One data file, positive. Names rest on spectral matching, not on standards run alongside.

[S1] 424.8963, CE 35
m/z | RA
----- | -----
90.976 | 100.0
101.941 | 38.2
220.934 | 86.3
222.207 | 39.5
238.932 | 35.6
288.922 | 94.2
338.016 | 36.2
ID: Not annotated. Retention time: 9.6 min.

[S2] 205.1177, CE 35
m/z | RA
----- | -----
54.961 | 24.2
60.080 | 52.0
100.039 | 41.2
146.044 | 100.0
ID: The ion is C8H17N2O4+. Class: Carboxylic acids and derivatives. Estimated probability 0.99. Retention time: 9.6 min.
Annotated peaks: m/z 146.044 C5H8NO4+ (loss of C3H9N); m/z 100.039 C4H6NO2+ (loss of C4H11NO2); m/z 60.080 C3H10N+ (loss of C5H7NO4)

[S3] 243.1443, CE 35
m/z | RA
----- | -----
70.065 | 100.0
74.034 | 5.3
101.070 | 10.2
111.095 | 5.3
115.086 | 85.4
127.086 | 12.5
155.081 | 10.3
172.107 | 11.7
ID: C10H19N4O3+; most likely C10H18N4O3 as [M+H]+. No structure assigned. Estimated probability 1.00. Retention time: 9.6 min.
Possible structures for C10H18N4O3 [M+H]+ (probability): CC(N)C(=O)NCC(=O)N1CCCC1C(N)=O (in silico), p=21%; none of these, p=79%
Annotated peaks: m/z 172.107 C7H14N3O2+ (loss of C3H5NO); m/z 155.081 C7H11N2O2+ (loss of C3H8N2O); m/z 127.086 C6H11N2O+ (loss of C4H8N2O2); m/z 115.086 C5H11N2O+ (loss of C5H8N2O2); m/z 101.070 C4H9N2O+ (loss of C6H10N2O2); m/z 70.065 C4H8N+ (loss of C6H11N3O3)

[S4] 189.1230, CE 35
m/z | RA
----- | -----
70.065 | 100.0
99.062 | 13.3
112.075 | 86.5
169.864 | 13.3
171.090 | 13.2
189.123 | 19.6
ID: The ion is C8H17N2O3+. Estimated probability 0.99. Retention time: 9.6 min.
Possible structures for C8H16N2O3 [M+H]+ (probability): CC(=O)NCCCC(N)CC(=O)O, p=26%; none of these, p=74%
Annotated peaks: m/z 189.123 C8H17N2O3+ precursor; m/z 112.075 C6H10NO+ (loss of C2H7NO2); m/z 70.065 C4H8N+ (loss of C4H9NO3)

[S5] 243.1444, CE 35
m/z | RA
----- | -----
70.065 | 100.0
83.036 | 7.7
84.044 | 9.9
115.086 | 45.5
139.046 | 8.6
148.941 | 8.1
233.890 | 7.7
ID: C10H19N4O3+; most likely C10H18N4O3 as [M+H]+. No structure assigned. Class: Carboxylic acids and derivatives. Estimated probability 0.97. Retention time: 9.7 min.
Possible structures for C10H18N4O3 [M+H]+ (probability): NC(=O)CCC(N)C(=O)NC(=O)C1CCCN1 (in silico), p=7%; 2-(pyrrolidine-2-carbonylamino)pentanediamide, NC(=O)CCC(NC(=O)C1CCCN1)C(N)=O (in silico), p=6%; none of these, p=87%
Annotated peaks: m/z 115.086 C5H11N2O+ (loss of C5H8N2O2); m/z 84.044 C4H6NO+ (loss of C6H13N3O2); m/z 70.065 C4H8N+ (loss of C6H11N3O3)

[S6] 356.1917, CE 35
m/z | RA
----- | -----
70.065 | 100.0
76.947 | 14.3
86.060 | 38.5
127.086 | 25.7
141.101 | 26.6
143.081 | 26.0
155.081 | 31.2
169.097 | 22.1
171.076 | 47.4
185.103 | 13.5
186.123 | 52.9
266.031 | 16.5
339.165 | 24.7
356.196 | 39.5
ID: C15H26N5O5+; most likely C15H25N5O5 as [M+H]+. No structure assigned. Class: Carboxylic acids and derivatives. Estimated probability 0.98. Retention time: 9.7 min.
Annotated peaks: m/z 339.165 C15H23N4O5+ (loss of NH3); m/z 186.123 C8H16N3O2+ (loss of C7H10N2O3); m/z 185.103 C7H13N4O2+ (loss of C8H13NO3); m/z 171.076 C7H11N2O3+ (loss of C8H15N3O2); m/z 169.097 C8H13N2O2+ (loss of C7H13N3O3); m/z 155.081 C7H11N2O2+; m/z 143.081 C6H11N2O2+; m/z 141.101 C7H13N2O+; m/z 127.086 C6H11N2O+; m/z 86.060 C4H8NO+; m/z 70.065 C4H8N+

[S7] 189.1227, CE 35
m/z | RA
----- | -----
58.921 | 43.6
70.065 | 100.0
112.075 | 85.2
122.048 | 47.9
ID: The ion is C8H17N2O3+. Estimated probability 0.95. Retention time: 9.7 min.
Possible structures for C8H16N2O3 [M+H]+ (probability): CC(=O)NCCCC(N)CC(=O)O, p=10%; CON=CC1(O)CN(C)CCC1O (in silico), p=7%; none of these, p=83%
Annotated peaks: m/z 112.075 C6H10NO+ (loss of C2H7NO2); m/z 70.065 C4H8N+ (loss of C4H9NO3)

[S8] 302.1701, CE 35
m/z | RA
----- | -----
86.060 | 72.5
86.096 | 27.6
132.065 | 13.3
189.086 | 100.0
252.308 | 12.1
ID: C13H24N3O5+; most likely C13H23N3O5 as [M+H]+. No structure assigned. Class: Carboxylic acids and derivatives. Estimated probability 0.99. Retention time: 9.7 min.
Possible structures for C13H23N3O5 [M+H]+ (probability): CC(C)CC(N)C(=O)N1CC(O)CC1C(=O)NCC(=O)O (in silico), p=9%; CCC(C)C(N)C(=O)N1CC(O)CC1C(=O)NCC(=O)O (in silico), p=6%; none of these, p=85%
Annotated peaks: m/z 189.086 C7H13N2O4+ (loss of C6H11NO); m/z 132.065 C5H10NO3+ (loss of C8H14N2O2); m/z 86.096 C5H12N+; m/z 86.060 C4H8NO+

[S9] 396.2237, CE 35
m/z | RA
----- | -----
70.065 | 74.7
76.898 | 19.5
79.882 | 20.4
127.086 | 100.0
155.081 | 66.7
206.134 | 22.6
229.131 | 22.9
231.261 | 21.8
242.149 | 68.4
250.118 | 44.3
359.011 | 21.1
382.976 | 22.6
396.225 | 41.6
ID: C18H30N5O5+; most likely C18H29N5O5 as [M+H]+. No structure assigned. Class: Carboxylic acids and derivatives. Estimated probability 0.90. Retention time: 9.7 min.
Possible structures for C18H29N5O5 [M+H]+ (probability): NCC(=O)N1CCCC1C(=O)N1CC(O)CC1C(=O)NCC(=O)N1CCCC1 (in silico), p=15%; none of these, p=85%
Annotated peaks: m/z 396.225 C18H30N5O5+ precursor; m/z 250.118 C12H16N3O3+ (loss of C6H14N2O2); m/z 242.149 C11H20N3O3+ (loss of C7H10N2O2); m/z 229.131 C12H15N5+•; m/z 155.081 C7H11N2O2+; m/z 127.086 C6H11N2O+; m/z 70.065 C4H8N+

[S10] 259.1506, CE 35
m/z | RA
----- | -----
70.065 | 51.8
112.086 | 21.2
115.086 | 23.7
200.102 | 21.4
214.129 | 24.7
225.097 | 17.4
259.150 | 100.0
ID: C9H19N6O3+; most likely C9H18N6O3 as [M+H]+. No structure assigned. Class: Carboxylic acids and derivatives. Estimated probability 0.93. Retention time: 9.8 min.
Possible structures for C9H18N6O3 [M+H]+ (probability): NC(=O)C(CCCN=C(N)N)NC(=O)CNC=O, p=16%; NC(=O)CNC(=O)C(CCCN=C(N)N)NC=O (in silico), p=14%; NCC(=O)NC(CCCN=C(N)N)C(=O)NC=O (in silico), p=3%; none of these, p=67%
Annotated peaks: m/z 259.150 C9H19N6O3+ precursor; m/z 214.129 C8H16N5O2+ (loss of CH3NO); m/z 200.102 C8H14N3O3+ (loss of CH5N3); m/z 115.086 C5H11N2O+ (loss of C4H8N4O2); m/z 112.086 C5H10N3+ (loss of C4H9N3O3); m/z 70.065 C4H8N+ (loss of C5H11N5O3)

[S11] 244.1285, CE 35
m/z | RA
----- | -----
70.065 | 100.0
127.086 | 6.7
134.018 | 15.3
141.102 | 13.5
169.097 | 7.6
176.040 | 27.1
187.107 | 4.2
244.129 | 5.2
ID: C10H18N3O4+; most likely C10H17N3O4 as [M+H]+. No structure assigned. Estimated probability 0.96. Retention time: 9.8 min.
Possible structures for C10H17N3O4 [M+H]+ (probability): Gly-Pro-Ala, CC(NC(=O)C1CCCN1C(=O)CN)C(=O)O, p=21%; Pro-Ala-Gly, CC(NC(=O)C1CCCN1)C(=O)NCC(=O)O, p=5%; none of these, p=74%
Annotated peaks: m/z 244.129 C10H18N3O4+ precursor; m/z 187.107 C8H15N2O3+ (loss of C2H3NO); m/z 169.097 C8H13N2O2+ (loss of C2H5NO2); m/z 141.102 C7H13N2O+ (loss of C3H5NO3); m/z 127.086 C6H11N2O+ (loss of C4H7NO3); m/z 70.065 C4H8N+ (loss of C6H10N2O4)

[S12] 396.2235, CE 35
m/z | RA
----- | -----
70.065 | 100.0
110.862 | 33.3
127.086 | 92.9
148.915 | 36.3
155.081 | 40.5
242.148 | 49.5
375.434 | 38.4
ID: C18H30N5O5+; most likely C18H29N5O5 as [M+H]+. No structure assigned. Class: Carboxylic acids and derivatives. Estimated probability 0.91. Retention time: 9.8 min.
Possible structures for C18H29N5O5 [M+H]+ (probability): NCC(=O)N1CCCC1C(=O)N1CC(O)CC1C(=O)NCC(=O)N1CCCC1 (in silico), p=15%; none of these, p=85%
Annotated peaks: m/z 242.148 C11H20N3O3+ (loss of C7H10N2O2); m/z 155.081 C7H11N2O2+; m/z 127.086 C6H11N2O+; m/z 70.065 C4H8N+

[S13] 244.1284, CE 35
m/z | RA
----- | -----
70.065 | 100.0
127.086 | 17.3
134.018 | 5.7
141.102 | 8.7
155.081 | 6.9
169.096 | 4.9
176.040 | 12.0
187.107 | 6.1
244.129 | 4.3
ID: C10H18N3O4+; most likely C10H17N3O4 as [M+H]+. No structure assigned. Estimated probability 0.99. Retention time: 9.8 min.
Possible structures for C10H17N3O4 [M+H]+ (probability): Gly-Pro-Ala, CC(NC(=O)C1CCCN1C(=O)CN)C(=O)O, p=21%; Pro-Ala-Gly, CC(NC(=O)C1CCCN1)C(=O)NCC(=O)O, p=5%; none of these, p=74%
Annotated peaks: m/z 244.129 C10H18N3O4+ precursor; m/z 187.107 C8H15N2O3+ (loss of C2H3NO); m/z 169.096 C8H13N2O2+ (loss of C2H5NO2); m/z 155.081 C7H11N2O2+ (loss of C3H7NO2); m/z 141.102 C7H13N2O+ (loss of C3H5NO3); m/z 127.086 C6H11N2O+ (loss of C4H7NO3); m/z 70.065 C4H8N+ (loss of C6H10N2O4)

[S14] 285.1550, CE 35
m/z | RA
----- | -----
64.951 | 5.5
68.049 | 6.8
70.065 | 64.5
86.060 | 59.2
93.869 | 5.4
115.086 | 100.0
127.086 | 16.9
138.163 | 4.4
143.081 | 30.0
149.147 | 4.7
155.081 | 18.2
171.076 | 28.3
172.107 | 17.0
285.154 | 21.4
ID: C12H21N4O4+; most likely C12H20N4O4 as [M+H]+. No structure assigned. Class: Carboxylic acids and derivatives. Estimated probability 1.00. Retention time: 9.9 min.
Possible structures for C12H20N4O4 [M+H]+ (probability): NC(=O)C1CCCN1C(=O)CNC(=O)C1CC(O)CN1 (in silico), p=21%; none of these, p=79%
Annotated peaks: m/z 285.154 C12H21N4O4+ precursor; m/z 172.107 C7H14N3O2+ (loss of C5H7NO2); m/z 171.076 C7H11N2O3+ (loss of C5H10N2O); m/z 155.081 C7H11N2O2+ (loss of C5H10N2O2); m/z 143.081 C6H11N2O2+ (loss of C6H10N2O2); m/z 127.086 C6H11N2O+ (loss of C6H10N2O3); m/z 115.086 C5H11N2O+ (loss of C7H10N2O3); m/z 86.060 C4H8NO+ (loss of C8H13N3O3); m/z 70.065 C4H8N+; m/z 68.049 C4H6N+

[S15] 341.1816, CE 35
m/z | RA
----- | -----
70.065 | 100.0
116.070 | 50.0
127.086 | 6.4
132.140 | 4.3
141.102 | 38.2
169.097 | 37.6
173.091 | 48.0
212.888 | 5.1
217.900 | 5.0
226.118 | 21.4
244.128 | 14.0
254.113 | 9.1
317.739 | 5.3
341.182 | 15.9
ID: C15H25N4O5+; most likely C15H24N4O5 as [M+H]+. No structure assigned. Class: Polypeptides. Estimated probability 1.00. Retention time: 9.9 min.
Possible structures for C15H24N4O5 [M+H]+ (probability): CC(NC(=O)C1CCCN1)C(=O)NCC(=O)N1CCCC1C(=O)O (in silico), p=23%; none of these, p=77%
Annotated peaks: m/z 341.182 C15H25N4O5+ precursor; m/z 254.113 C11H16N3O4+ (loss of C4H9NO); m/z 244.128 C10H18N3O4+ (loss of C5H7NO); m/z 226.118 C10H16N3O3+ (loss of C5H9NO2); m/z 173.091 C7H13N2O3+ (loss of C8H12N2O2); m/z 169.097 C8H13N2O2+ (loss of C7H12N2O3); m/z 141.102 C7H13N2O+; m/z 127.086 C6H11N2O+; m/z 116.070 C5H10NO2+; m/z 70.065 C4H8N+

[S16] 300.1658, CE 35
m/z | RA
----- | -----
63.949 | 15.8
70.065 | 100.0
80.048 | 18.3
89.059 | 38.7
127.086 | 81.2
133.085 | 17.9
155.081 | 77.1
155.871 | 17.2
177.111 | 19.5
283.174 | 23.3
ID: C12H22N5O4+; most likely C12H21N5O4 as [M+H]+. No structure assigned. Class: Polypeptides. Estimated probability 0.97. Retention time: 9.9 min.
Possible structures for C12H21N5O4 [M+H]+ (probability): CC(NC(=O)C1CCCN1C(=O)CN)C(=O)NCC(N)=O (in silico), p=21%; none of these, p=79%
Annotated peaks: m/z 177.111 C8H17O4+ (loss of C4H5N5); m/z 155.081 C7H11N2O2+ (loss of C5H11N3O2); m/z 133.085 C6H13O3+ (loss of C6H9N5O); m/z 127.086 C6H11N2O+ (loss of C6H11N3O3); m/z 89.059 C4H9O2+; m/z 70.065 C4H8N+

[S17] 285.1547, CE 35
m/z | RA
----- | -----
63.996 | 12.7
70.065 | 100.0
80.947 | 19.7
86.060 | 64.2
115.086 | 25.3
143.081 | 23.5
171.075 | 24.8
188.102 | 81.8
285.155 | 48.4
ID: C12H21N4O4+; most likely C12H20N4O4 as [M+H]+. No structure assigned. Class: Carboxylic acids and derivatives. Estimated probability 1.00. Retention time: 9.9 min.
Possible structures for C12H20N4O4 [M+H]+ (probability): NC(=O)CNC(=O)C1CC(O)CN1C(=O)C1CCCN1 (in silico), p=21%; none of these, p=79%
Annotated peaks: m/z 285.155 C12H21N4O4+ precursor; m/z 188.102 C7H14N3O3+ (loss of C5H7NO); m/z 171.075 C7H11N2O3+ (loss of C5H10N2O); m/z 143.081 C6H11N2O2+ (loss of C6H10N2O2); m/z 115.086 C5H11N2O+ (loss of C7H10N2O3); m/z 86.060 C4H8NO+ (loss of C8H13N3O3); m/z 70.065 C4H8N+

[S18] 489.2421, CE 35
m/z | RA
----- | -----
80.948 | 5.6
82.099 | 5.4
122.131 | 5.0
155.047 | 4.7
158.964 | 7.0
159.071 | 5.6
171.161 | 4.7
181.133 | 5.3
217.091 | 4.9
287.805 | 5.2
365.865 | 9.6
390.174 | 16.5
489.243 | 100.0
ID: No confident match or formula. Retention time: 9.9 min.

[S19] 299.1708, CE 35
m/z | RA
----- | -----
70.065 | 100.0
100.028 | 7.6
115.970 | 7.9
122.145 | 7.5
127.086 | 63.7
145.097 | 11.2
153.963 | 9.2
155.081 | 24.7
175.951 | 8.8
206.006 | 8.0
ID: C13H23N4O4+; most likely C13H22N4O4 as [M+H]+. No structure assigned. Estimated probability 0.96. Retention time: 9.9 min.
Annotated peaks: m/z 155.081 C7H11N2O2+ (loss of C6H12N2O2); m/z 145.097 C6H13N2O2+ (loss of C7H10N2O2); m/z 127.086 C6H11N2O+ (loss of C7H12N2O3); m/z 70.065 C4H8N+

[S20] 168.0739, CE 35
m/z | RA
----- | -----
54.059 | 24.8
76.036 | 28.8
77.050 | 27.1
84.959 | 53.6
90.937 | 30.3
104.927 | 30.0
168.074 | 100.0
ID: Unknown. Retention time: 9.9 min.

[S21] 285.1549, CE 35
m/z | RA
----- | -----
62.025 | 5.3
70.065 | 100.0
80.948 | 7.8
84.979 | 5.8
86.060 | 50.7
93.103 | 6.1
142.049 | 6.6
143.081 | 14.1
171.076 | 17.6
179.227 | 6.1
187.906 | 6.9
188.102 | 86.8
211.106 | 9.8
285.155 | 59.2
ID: C12H21N4O4+; most likely C12H20N4O4 as [M+H]+. No structure assigned. Class: Carboxylic acids and derivatives. Estimated probability 0.99. Retention time: 10.0 min.
Possible structures for C12H20N4O4 [M+H]+ (probability): NC(=O)CNC(=O)C1CC(O)CN1C(=O)C1CCCN1 (in silico), p=21%; none of these, p=79%
Annotated peaks: m/z 285.155 C12H21N4O4+ precursor; m/z 211.106 C10H15N2O3+ (loss of C2H6N2O); m/z 188.102 C7H14N3O3+ (loss of C5H7NO); m/z 171.076 C7H11N2O3+ (loss of C5H10N2O); m/z 143.081 C6H11N2O2+ (loss of C6H10N2O2); m/z 142.049 C6H8NO3+ (loss of C6H13N3O); m/z 86.060 C4H8NO+ (loss of C8H13N3O3); m/z 70.065 C4H8N+

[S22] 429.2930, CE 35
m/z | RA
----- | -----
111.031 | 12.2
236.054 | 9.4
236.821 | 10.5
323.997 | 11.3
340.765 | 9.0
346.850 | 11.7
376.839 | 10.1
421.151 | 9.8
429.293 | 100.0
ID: Not annotated. Retention time: 10.0 min.

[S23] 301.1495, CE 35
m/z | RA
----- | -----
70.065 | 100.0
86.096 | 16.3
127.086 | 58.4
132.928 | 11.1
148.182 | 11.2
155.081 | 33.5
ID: C12H21N4O5+; most likely C12H20N4O5 as [M+H]+. No structure assigned. Class: Polypeptides. Estimated probability 0.98. Retention time: 10.1 min.
Possible structures for C12H20N4O5 [M+H]+ (probability): CC(NC(=O)C1CCCN1C(=O)CN)C(=O)NCC(=O)O (in silico), p=14%; none of these, p=86%
Annotated peaks: m/z 155.081 C7H11N2O2+ (loss of C5H10N2O3); m/z 127.086 C6H11N2O+ (loss of C6H10N2O4); m/z 86.096 C5H12N+; m/z 70.065 C4H8N+

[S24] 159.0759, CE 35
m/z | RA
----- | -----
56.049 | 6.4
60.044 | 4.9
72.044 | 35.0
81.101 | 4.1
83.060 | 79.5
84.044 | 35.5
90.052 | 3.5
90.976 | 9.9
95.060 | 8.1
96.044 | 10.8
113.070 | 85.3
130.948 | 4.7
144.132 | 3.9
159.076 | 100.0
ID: Formula C6H10N2O3, ion [M+H]+. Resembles 5-hydroxyectoine (C1(O)CNC(C)=NC1C(=O)O) but not peak for peak; possibly an isomer. Class: Organic acids and derivatives / Carboxylic acids and derivatives. Retention time: 10.1 min.
Annotated peaks: m/z 159.076 C6H11N2O3+ precursor; m/z 113.070 C5H9N2O+ (loss of CH2O2); m/z 96.044 C5H6NO+ (loss of CH5NO2); m/z 95.060 C5H7N2+ (loss of CH2O2 + H2O); m/z 84.044 C4H6NO+ (loss of C2H5NO2); m/z 83.060 C4H7N2+ (loss of C2H4O3); m/z 72.044 C3H6NO+ (loss of C3H5NO2); m/z 60.044 C2H6NO+ (loss of C4H5NO2); m/z 56.049 C3H6N+ (loss of C3H5NO3)

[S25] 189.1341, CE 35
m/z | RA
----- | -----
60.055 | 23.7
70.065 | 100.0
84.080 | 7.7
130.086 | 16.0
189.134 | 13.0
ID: C7H17N4O2+; most likely C7H16N4O2 as [M+H]+. No structure assigned. Class: Carboxylic acids and derivatives. Estimated probability 1.00. Retention time: 10.2 min.
Possible structures for C7H16N4O2 [M+H]+ (probability): Arginine methyl ester, COC(=O)C(N)CCCN=C(N)N, p=23%; none of these, p=77%
Annotated peaks: m/z 189.134 C7H17N4O2+ precursor; m/z 130.086 C6H12NO2+ (loss of CH5N3); m/z 84.080 C5H10N+ (loss of C2H7N3O2); m/z 70.065 C4H8N+ (loss of C3H9N3O2)

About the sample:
Source: Homo sapiens
Mass spectrometer: Obitrap ID-X Tribrid
Sample: material: tibial bone; decomposition stage: Fresh; method: HILIC, positive ESI, metabolomics; clinical group: deceased body donor; time: 2-10 days (fresh, pre-placement)
Data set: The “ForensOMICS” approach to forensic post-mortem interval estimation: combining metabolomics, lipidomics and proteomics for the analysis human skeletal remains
